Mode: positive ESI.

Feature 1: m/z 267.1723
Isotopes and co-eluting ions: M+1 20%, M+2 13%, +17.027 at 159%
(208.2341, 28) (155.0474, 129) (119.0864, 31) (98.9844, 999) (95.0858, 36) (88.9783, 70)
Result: Best structure, with high confidence: Tributyl phosphate, CCCCOP(=O)(OCCCC)OCCCC (C12H27O4P, [M+H]+). Likely class: Organic phosphoric acids and derivatives. Confidence 0.92. Eluted at 20.5 min. CE 40.
Chance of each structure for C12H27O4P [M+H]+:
- Tributyl phosphate, CCCCOP(=O)(OCCCC)OCCCC, p=92%
- other, p=8%
Peak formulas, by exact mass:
- 98.9844 H4O4P+
- 155.0474 C4H12O4P+

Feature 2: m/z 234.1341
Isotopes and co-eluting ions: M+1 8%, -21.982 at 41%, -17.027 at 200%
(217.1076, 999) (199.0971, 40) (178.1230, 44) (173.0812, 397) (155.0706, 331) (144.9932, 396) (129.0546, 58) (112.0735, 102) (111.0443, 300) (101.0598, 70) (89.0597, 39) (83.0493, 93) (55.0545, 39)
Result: The ion is C10H20NO5+. Confidence 1.00. Eluted at 20.5 min. CE 40.
Peak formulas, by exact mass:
- 83.0493 C5H7O+
- 101.0598 C5H9O2+
- 111.0443 C6H7O2+
- 129.0546 C6H9O3+
- 155.0706 C8H11O3+
- 173.0812 C8H13O4+
- 199.0971 C10H15O4+
- 217.1076 C10H17O5+

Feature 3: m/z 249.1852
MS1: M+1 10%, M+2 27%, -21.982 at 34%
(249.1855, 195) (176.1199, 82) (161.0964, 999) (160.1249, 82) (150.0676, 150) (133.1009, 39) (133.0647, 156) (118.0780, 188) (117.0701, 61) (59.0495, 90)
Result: The ion is C16H25O2+. Confidence 0.98. Eluted at 20.5 min. CE 40.
Peak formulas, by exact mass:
- 59.0495 C3H7O+
- 117.0701 C9H9+
- 118.0780 C9H10+•
- 133.0647 C9H9O+
- 150.0676 C9H10O2+•
- 161.0964 C11H13O+
- 249.1855 C16H25O2+ precursor

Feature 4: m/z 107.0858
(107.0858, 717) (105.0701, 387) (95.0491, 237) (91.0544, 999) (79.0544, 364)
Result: The ion is C8H11+. Confidence 1.00. Eluted at 20.5 min. CE 40.
Chance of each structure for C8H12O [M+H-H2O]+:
- 2,5-dimethylcyclohexa-2,4-dien-1-ol, CC1=CC=C(C)C(O)C1, p=7%
- 1,5-dimethylcyclohexa-2,4-dien-1-ol, CC1=CC=CC(C)(O)C1, p=6%
- 1,4-dimethylcyclohexa-2,4-dien-1-ol, CC1=CCC(C)(O)C=C1, p=5%
- other, p=82%
Peak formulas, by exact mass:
- 79.0544 C6H7+
- 91.0544 C7H7+
- 107.0858 C8H11+ precursor

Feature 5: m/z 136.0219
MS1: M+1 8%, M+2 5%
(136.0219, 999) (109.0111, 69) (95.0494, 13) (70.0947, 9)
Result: The ion is C7H6NS+. Confidence 1.00. Eluted at 20.5 min. CE 40.
Peak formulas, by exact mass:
- 109.0111 C6H5S+
- 136.0219 C7H6NS+ precursor

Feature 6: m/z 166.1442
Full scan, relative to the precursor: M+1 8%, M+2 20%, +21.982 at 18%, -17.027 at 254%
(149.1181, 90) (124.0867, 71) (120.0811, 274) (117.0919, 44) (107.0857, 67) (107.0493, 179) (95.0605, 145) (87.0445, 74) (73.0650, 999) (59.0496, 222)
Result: C7H20NO3+; most likely C7H16O3 as [M+NH4]+. No structure assigned. Likely class: Organooxygen compounds. Confidence 0.92. Eluted at 20.5 min. CE 40.
Chance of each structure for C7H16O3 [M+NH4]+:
- 1-(1-methoxypropan-2-yloxy)propan-2-ol, COCC(C)OCC(C)O, p=14%
- 1-(2-methoxypropoxy)propan-2-ol, COC(C)COCC(C)O, p=4%
- 2-(1-methoxypropan-2-yloxy)propan-1-ol, COCC(C)OC(C)CO, p=4%
- 1-ethoxy-2-(2-methoxyethoxy)ethane, CCOCCOCCOC, p=3%
- other, p=75%
Peak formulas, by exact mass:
- 59.0496 C3H7O+
- 73.0650 C4H9O+
- 87.0445 C4H7O2+
- 117.0919 C6H13O2+
- 149.1181 C7H17O3+

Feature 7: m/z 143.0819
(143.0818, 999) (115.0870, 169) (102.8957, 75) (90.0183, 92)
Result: The ion is C6H11N2O2+. Confidence 0.98. Eluted at 20.5 min. CE 40.
Chance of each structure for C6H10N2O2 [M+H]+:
- Cyclo(-Ala-Ala), CC1NC(=O)C(C)NC1=O, p=37%
- N-(5-methyl-2-oxopyrrolidin-3-yl)formamide, CC1CC(NC=O)C(=O)N1, p=9%
- 3-methyl-2-oxopiperazine-1-carbaldehyde, CC1NCCN(C=O)C1=O, p=3%
- other, p=51%
Peak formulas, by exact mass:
- 115.0870 C5H11N2O+
- 143.0818 C6H11N2O2+ precursor

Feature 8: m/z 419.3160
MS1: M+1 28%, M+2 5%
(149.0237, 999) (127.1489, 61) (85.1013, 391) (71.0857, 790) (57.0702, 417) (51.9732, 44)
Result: The ion is C26H43O4+. Likely class: Benzene and substituted derivatives. Confidence 1.00. Eluted at 20.5 min. CE 40.
Peak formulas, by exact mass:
- 57.0702 C4H9+
- 71.0857 C5H11+
- 85.1013 C6H13+
- 127.1489 C9H19+
- 149.0237 C8H5O3+

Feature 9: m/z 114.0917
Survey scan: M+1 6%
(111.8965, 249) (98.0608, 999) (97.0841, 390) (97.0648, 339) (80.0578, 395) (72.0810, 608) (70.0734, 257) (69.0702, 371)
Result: C6H12NO+; most likely C6H11NO as [M+H]+. No structure assigned. Confidence 0.97. Eluted at 20.5 min. CE 40.
Chance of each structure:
- Caprolactam, OC1=NCCCCC1 as [M+H]+, p=28%
- beta-Homovaline, CC(C)C(N)CC(=O)O as [M+H-H2O]+, p=7%
- other, p=65%
Peak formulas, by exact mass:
- 69.0702 C5H9+
- 72.0810 C4H10N+
- 97.0648 C6H9O+
- 98.0608 C5H8NO+

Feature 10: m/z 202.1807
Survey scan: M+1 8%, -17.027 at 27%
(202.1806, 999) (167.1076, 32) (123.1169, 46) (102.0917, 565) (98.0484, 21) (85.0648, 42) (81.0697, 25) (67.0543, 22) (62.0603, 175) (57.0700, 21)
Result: C11H23NO2, seen as [M+H]+. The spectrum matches 4-Hydroxy-1-(2-hydroxyethyl)-2,2,6,6-tetramethylpiperidine, CC1(C)CC(O)CC(C)(C)N1CCO (MSI level 2). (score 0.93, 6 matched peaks). Eluted at 20.5 min. CE 40.
Peak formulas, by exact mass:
- 62.0603 C2H8NO+
- 67.0543 C5H7+
- 81.0697 C6H9+
- 85.0648 C5H9O+
- 102.0917 C5H12NO+
- 123.1169 C9H15+
- 202.1806 C11H24NO2+ precursor

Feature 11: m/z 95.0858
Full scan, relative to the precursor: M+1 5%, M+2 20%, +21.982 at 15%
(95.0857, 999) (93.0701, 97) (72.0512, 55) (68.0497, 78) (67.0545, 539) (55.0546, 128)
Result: The ion is C7H11+. Confidence 1.00. Eluted at 20.5 min. CE 40.
Peak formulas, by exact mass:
- 55.0546 C4H7+
- 67.0545 C5H7+
- 95.0857 C7H11+ precursor

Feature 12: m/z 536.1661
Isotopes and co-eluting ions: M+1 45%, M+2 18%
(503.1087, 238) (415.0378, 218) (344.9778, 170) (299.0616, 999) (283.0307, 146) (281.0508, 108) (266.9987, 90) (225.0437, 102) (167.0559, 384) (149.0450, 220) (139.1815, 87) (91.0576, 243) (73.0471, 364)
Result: Not annotated. Eluted at 20.5 min. CE 40.

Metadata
Acquired on: Thermo Q Exactive HF-X Orbitrap
Study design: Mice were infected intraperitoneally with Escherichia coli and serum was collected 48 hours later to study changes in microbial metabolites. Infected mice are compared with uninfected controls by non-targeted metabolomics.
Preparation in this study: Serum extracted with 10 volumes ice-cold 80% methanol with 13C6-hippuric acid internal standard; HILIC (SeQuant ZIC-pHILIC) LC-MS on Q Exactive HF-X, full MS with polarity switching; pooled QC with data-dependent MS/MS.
Method: positive ion data-dependent MS/MS
Run type: pooled QC
Sample metadata: chromatography: HILIC; SeQuant ZIC- pHILIC (150 x 2.1mm,5um); material: Blood (serum)
Dataset: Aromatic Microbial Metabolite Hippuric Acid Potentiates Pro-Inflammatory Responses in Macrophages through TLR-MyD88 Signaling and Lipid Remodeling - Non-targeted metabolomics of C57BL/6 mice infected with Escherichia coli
